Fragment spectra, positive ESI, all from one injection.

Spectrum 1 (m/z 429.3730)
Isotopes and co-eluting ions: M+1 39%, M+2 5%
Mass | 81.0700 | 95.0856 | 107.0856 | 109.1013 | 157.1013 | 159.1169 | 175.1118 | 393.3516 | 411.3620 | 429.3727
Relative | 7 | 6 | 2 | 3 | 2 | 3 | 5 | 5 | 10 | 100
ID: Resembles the [M+H]+ spectrum of 7-Oxocholesterol (CC(C)CCCC(C)C1CCC2C3C(=O)C=C4CC(O)CCC4(C)C3CCC12C, m/z 401.3414); the precursor differs by +C2H4. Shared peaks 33, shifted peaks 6. That gives C29H48O2 ([M+H]+). The scaffold is a hypothesis. Observed at 3.7 min. CE 30.

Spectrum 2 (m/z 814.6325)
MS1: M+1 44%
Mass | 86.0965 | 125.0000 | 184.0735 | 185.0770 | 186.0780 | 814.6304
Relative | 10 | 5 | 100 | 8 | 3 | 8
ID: Fragments: 184.0735 C5H15NO4P+, 86.0965 C5H12N+. [M+H]+ of PC 38:2, C46H88NO8P (rule-based lipid annotation). Only the total of carbons and double bonds is known. Observed at 5.8 min. CE 30.

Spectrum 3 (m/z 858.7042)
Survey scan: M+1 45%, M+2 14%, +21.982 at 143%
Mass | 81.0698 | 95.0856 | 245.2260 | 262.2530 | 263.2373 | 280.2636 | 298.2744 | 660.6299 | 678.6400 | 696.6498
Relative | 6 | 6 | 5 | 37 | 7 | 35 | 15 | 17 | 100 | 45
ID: Fragment formulas: 696.6498 C43H86NO5+, 678.6400 C43H84NO4+, 280.2636 C18H34NO+, 262.2530 C18H32N+. Likely formula C49H95NO10 ([M+H]+, ion C49H96NO10+). Class: Sphingolipids. Observed at 7.1 min. CE 30.

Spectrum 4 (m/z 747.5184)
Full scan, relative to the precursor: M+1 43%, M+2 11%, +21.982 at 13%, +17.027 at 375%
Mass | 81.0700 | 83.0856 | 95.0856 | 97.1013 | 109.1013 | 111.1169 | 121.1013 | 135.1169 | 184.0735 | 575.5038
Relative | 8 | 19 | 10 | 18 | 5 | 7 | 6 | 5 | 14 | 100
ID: Best ion formula, uncertain: C40H76O10P+. Observed at 4.7 min. CE 30.

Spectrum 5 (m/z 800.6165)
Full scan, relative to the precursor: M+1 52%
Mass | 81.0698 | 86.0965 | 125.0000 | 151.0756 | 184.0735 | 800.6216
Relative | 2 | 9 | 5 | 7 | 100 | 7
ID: Fragments: 184.0735 C5H15NO4P+, 151.0756 C9H11O2+, 86.0965 C5H12N+. Ion formula C45H87NO8P+; adduct and structure open. Class: Glycerophospholipids. Observed at 5.8 min. CE 30.

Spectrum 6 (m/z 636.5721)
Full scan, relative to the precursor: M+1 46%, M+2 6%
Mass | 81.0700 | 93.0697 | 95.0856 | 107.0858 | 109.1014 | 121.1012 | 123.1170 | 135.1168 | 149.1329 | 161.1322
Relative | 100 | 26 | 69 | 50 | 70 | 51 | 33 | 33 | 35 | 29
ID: Best ion formula, uncertain: C43H74NO2+. Observed at 8.0 min. CE 30.

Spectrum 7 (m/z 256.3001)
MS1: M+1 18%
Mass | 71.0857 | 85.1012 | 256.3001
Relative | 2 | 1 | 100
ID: Fragment formulas: 85.1012 C6H13+, 71.0857 C5H11+. Ion formula C17H38N+; adduct and structure open. Class: Organonitrogen compounds. Observed at 1.6 min. CE 30.

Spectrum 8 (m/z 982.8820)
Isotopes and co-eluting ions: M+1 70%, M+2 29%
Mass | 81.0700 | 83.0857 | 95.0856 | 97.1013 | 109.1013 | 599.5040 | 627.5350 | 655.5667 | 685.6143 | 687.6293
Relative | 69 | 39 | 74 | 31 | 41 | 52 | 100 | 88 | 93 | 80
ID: triacylglycerol; TG 60:5; C63H112O6; [M+NH4]+. Observed at 11.3 min. CE 30.

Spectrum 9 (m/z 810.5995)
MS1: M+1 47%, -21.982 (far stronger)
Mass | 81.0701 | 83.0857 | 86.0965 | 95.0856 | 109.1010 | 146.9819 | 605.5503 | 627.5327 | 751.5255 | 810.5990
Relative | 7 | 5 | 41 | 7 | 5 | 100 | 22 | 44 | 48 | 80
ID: [M+Na]+ of PC 36:1, C44H86NO8P. Another ion of the same compound would help confirm this. Observed at 6.1 min. CE 30.

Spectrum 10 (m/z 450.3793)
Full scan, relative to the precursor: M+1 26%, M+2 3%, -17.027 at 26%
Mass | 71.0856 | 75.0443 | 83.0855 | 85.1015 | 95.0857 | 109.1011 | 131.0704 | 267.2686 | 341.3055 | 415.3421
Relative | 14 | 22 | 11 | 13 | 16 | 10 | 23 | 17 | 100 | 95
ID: Assigned ions: 415.3421 C24H47O5+, 341.3055 C21H41O3+, 131.0704 C6H11O3+, 95.0857 C7H11+, 75.0443 C3H7O2+, 71.0856 C5H11+. Likely formula C24H48O6 ([M+NH4]+, ion C24H52NO6+). Class: Glycerolipids. Observed at 3.1 min. CE 30.
Possible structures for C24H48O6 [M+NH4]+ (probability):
  3-(2,3-Dihydroxypropoxy)-2-hydroxypropyl stearate, CCCCCCCCCCCCCCCCCC(=O)OCC(O)COCC(O)CO: 0.49
  CCCCCCCCCCCCCCCCCC(=O)OC(CO)COCC(O)CO: 0.09
  CC(C)CCCCCCCCCCCCCCC(=O)OCC(O)COCC(O)CO: 0.07
  [2-(2,3-dihydroxypropoxy)-3-hydroxypropyl] octadecanoate, CCCCCCCCCCCCCCCCCC(=O)OCC(CO)OCC(O)CO: 0.04
  not listed: 0.31

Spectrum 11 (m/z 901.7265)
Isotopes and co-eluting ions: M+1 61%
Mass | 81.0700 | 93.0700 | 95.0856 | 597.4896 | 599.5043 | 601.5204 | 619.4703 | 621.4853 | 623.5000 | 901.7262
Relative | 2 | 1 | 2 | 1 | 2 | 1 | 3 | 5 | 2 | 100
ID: Assigned ions: 621.4853 C39H66NaO4+, 619.4703 C39H64NaO4+. Best ion formula, uncertain: C57H98NaO6+. Observed at 9.7 min. CE 30.

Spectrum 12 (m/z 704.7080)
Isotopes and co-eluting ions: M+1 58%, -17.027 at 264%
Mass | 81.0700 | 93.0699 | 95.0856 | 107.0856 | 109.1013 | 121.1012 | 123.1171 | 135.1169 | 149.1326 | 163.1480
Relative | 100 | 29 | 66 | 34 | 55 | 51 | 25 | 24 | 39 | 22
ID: Fragment formulas: 149.1326 C11H17+, 109.1013 C8H13+, 95.0856 C7H11+, 81.0700 C6H9+. C50H90N+ fits the precursor and fragments; [M+NH4]+ of C50H86. Structure not assigned. Observed at 9.6 min. CE 30.

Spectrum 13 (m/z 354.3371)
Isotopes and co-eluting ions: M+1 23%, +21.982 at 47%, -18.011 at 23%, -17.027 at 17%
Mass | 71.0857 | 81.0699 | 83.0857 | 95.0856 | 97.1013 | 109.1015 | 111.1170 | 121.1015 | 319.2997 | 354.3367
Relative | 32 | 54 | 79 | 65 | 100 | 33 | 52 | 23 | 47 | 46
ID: Main product ions: 97.1013 C7H13+, 95.0856 C7H11+, 83.0857 C6H11+. Ion formula C22H44NO2+; adduct and structure open. Observed at 2.5 min. CE 30.

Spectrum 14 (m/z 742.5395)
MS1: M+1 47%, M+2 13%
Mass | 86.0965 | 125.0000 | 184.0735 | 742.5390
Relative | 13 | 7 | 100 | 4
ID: Peaks explained: 184.0735 C5H15NO4P+, 125.0000 C2H6O4P+, 86.0965 C5H12N+. [M+H]+ of PE 36:3, C41H76NO8P. Observed at 4.3 min. CE 30.

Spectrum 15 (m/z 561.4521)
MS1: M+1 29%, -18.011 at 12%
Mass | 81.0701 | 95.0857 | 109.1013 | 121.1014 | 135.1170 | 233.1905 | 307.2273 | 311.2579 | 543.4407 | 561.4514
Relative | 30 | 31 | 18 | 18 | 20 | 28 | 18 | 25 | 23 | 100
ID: Ion formula C35H61O5+; adduct and structure open. Class: Glycerolipids. Observed at 4.1 min. CE 30.

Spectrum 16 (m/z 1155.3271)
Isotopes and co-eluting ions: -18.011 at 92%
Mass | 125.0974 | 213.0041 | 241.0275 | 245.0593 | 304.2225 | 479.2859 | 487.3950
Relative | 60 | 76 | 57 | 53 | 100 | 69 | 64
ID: Unknown. Observed at 9.3 min. CE 30.

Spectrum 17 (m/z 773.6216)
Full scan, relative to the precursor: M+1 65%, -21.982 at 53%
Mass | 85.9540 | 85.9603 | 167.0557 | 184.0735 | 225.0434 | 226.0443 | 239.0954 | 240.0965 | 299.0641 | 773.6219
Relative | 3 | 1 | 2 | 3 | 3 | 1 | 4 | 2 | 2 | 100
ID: Unassigned. Observed at 7.7 min. CE 30.

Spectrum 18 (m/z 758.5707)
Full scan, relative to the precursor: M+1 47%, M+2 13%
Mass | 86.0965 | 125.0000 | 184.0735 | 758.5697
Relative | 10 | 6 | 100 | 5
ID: Peaks explained: 184.0735 C5H15NO4P+, 125.0000 C2H6O4P+, 86.0965 C5H12N+. [M+H]+ of PC 34:2, C42H80NO8P. Observed at 5.0 min. CE 30.

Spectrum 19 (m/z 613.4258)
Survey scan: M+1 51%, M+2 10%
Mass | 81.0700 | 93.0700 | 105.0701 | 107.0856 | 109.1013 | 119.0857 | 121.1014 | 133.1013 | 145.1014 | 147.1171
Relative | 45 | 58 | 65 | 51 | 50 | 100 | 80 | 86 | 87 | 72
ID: Best ion formula, uncertain: C41H57O4+. Observed at 3.4 min. CE 30.

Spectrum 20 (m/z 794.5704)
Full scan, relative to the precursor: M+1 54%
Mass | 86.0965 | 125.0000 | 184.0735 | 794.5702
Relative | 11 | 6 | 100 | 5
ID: Likely formula C45H80NO8P ([M+H]+, ion C45H81NO8P+). Class: Glycerophospholipids. Observed at 4.5 min. CE 30.

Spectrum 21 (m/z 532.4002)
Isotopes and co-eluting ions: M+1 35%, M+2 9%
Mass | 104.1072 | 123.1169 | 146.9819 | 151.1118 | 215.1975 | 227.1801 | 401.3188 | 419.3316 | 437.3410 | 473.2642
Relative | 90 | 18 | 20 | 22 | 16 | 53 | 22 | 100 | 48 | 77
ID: Ion formula C32H54NO5+; adduct and structure open. Observed at 1.7 min. CE 30.

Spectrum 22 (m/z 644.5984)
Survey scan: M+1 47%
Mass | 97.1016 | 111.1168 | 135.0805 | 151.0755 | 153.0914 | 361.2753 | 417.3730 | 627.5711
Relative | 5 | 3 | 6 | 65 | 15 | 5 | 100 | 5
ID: Ion formula C42H78NO3+; adduct and structure open. Observed at 9.5 min. CE 30.

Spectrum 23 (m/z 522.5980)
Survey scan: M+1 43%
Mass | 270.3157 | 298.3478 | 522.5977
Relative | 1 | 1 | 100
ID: Ion formula C36H76N+; adduct and structure open. Class: Organonitrogen compounds. Observed at 5.4 min. CE 30.

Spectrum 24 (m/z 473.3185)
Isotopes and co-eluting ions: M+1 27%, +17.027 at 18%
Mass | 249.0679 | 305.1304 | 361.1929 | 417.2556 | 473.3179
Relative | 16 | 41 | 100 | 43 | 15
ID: Assigned ions: 417.2556 C25H38O3P+, 361.1929 C21H30O3P+. Likely formula C29H45O3P ([M+H]+, ion C29H46O3P+). Class: Benzene and substituted derivatives. Observed at 3.6 min. CE 30.
Possible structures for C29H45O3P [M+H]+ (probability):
  CC(C)(C)c1ccc(OP(C)(=O)Oc2ccc(C(C)(C)C)cc2C(C)(C)C)c(C(C)(C)C)c1: 0.25
  bis(2,4-ditert-butylphenyl) methyl phosphite, COP(Oc1ccc(C(C)(C)C)cc1C(C)(C)C)Oc1ccc(C(C)(C)C)cc1C(C)(C)C: 0.14
  Cc1cc(C(C)(C)C)c(OP(O)Oc2ccc(C(C)(C)C)cc2C(C)(C)C)c(C(C)(C)C)c1: 0.11
  not listed: 0.50

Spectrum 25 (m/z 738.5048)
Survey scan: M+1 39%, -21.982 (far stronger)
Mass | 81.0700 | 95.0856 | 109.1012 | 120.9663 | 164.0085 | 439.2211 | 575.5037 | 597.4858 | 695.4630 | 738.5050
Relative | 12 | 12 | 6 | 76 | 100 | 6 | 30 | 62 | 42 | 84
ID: Fragments: 695.4630 C37H69NaO8P+, 164.0085 C2H8NNaO4P+. Likely formula C39H74NO8P ([M+Na]+, ion C39H74NNaO8P+). Class: Glycerophospholipids. Observed at 5.1 min. CE 30.

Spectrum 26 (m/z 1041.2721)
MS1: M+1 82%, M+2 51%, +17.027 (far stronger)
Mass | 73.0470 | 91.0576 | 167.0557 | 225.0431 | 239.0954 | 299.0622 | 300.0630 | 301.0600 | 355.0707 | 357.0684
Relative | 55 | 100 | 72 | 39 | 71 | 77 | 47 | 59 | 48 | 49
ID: Unknown. Observed at 8.9 min. CE 30.

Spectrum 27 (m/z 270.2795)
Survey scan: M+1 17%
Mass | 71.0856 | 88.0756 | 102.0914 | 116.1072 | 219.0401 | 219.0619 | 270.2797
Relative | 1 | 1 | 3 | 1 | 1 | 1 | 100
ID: Likely formula C17H35NO ([M+H]+, ion C17H36NO+). Class: Fatty Acyls. Observed at 2.6 min. CE 30.

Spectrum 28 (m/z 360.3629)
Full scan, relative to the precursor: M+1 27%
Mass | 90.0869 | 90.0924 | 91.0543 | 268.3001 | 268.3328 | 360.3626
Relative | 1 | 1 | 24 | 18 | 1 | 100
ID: Peaks explained: 268.3001 C18H38N+, 91.0543 C7H7+. [M]+ of C25H46N: Cetalkonium, CCCCCCCCCCCCCCCC[N+](C)(C)Cc1ccccc1, or an isomer much like it. Class: Benzene and substituted derivatives. Observed at 2.2 min. CE 30.
Possible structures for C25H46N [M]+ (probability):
  Cetalkonium, CCCCCCCCCCCCCCCC[N+](C)(C)Cc1ccccc1: 0.91
  not listed: 0.09

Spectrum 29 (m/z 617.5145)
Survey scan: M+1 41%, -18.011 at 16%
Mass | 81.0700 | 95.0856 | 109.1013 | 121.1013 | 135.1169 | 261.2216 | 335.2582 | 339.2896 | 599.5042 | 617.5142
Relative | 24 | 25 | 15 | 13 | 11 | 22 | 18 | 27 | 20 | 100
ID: Peaks explained: 339.2896 C21H39O3+, 95.0856 C7H11+. Best ion formula, uncertain: C39H69O5+. Observed at 5.1 min. CE 30.

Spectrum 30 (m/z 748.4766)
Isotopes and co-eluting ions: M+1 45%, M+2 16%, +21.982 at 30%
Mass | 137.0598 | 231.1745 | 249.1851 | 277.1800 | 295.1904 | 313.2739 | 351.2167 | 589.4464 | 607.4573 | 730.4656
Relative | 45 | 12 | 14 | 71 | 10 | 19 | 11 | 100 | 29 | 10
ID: Main product ions: 589.4464 C36H61O6+, 277.1800 C17H25O3+, 137.0598 C8H9O2+. Best ion formula, uncertain: C38H71NO11P+. Observed at 2.8 min. CE 30.

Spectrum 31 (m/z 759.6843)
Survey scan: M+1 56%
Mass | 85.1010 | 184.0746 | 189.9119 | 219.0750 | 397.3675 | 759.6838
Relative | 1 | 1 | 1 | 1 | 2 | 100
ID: Best ion formula, uncertain: C47H92NaO5+. Observed at 10.2 min. CE 30.

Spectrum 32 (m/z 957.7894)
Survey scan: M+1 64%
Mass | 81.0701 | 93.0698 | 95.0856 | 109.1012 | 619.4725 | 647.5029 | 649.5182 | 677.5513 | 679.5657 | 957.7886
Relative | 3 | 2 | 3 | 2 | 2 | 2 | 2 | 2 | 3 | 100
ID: Peaks explained: 677.5513 C45H73O4+, 619.4725 C41H63O4+, 95.0856 C7H11+, 81.0701 C6H9+. Likely formula C61H106O6 ([M+Na]+, ion C61H106NaO6+). Class: Glycerolipids. Observed at 10.6 min. CE 30.

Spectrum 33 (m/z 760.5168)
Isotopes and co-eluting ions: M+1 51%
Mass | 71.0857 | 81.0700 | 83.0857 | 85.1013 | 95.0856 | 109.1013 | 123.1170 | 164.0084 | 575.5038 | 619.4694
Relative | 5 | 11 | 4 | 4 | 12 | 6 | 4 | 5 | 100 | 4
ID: Ion formula C40H75NO10P+; adduct and structure open. Class: Glycerophospholipids. Observed at 4.4 min. CE 30.

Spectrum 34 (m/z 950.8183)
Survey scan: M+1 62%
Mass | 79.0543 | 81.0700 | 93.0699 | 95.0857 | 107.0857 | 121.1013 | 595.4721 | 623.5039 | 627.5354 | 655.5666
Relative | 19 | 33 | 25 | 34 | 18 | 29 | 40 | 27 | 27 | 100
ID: Peaks explained: 655.5666 C43H75O4+, 595.4721 C39H63O4+. Lipid: TG 58:7 (C61H104O6, [M+NH4]+). Observed at 10.2 min. CE 30.

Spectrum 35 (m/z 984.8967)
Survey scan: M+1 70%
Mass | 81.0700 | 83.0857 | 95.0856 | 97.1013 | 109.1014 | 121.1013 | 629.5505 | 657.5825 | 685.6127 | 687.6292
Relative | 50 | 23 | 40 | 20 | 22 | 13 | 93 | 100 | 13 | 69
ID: Fragments: 687.6292 C45H83O4+, 657.5825 C43H77O4+, 629.5505 C41H73O4+, 95.0856 C7H11+, 83.0857 C6H11+, 81.0700 C6H9+. Level 3: TG 60:4 | C63H114O6 | [M+NH4]+. Observed at 11.5 min. CE 30.

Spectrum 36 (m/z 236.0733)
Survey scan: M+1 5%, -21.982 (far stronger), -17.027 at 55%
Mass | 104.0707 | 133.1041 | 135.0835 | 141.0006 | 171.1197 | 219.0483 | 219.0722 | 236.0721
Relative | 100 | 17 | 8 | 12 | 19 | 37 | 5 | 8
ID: Unassigned. Observed at 1.5 min. CE 30.

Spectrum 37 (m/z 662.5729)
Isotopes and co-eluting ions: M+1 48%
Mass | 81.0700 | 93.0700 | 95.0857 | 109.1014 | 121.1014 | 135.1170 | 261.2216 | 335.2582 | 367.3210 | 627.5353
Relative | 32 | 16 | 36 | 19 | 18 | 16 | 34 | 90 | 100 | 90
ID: Fragments: 627.5353 C41H71O4+, 367.3210 C23H43O3+, 335.2582 C21H35O3+. diacylglycerol; DG 18:3_20:1; C41H72O5; [M+NH4]+. Observed at 6.5 min. CE 30.

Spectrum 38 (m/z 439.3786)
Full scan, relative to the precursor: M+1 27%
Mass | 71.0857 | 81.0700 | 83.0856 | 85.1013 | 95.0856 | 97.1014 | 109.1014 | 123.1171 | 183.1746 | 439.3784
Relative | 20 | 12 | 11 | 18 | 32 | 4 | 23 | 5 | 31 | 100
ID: Fragment formulas: 183.1746 C12H23O+, 95.0856 C7H11+. Ion formula C27H51O4+; adduct and structure open. Class: Glycerolipids. Observed at 4.3 min. CE 30.

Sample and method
Source: Arabidopsis thaliana
MS platform: Thermo Q Exactive HF hybrid Orbitrap
Run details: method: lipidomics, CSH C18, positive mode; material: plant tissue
Data set: Arabidopsis Nit1 knockout metabolomics
Repository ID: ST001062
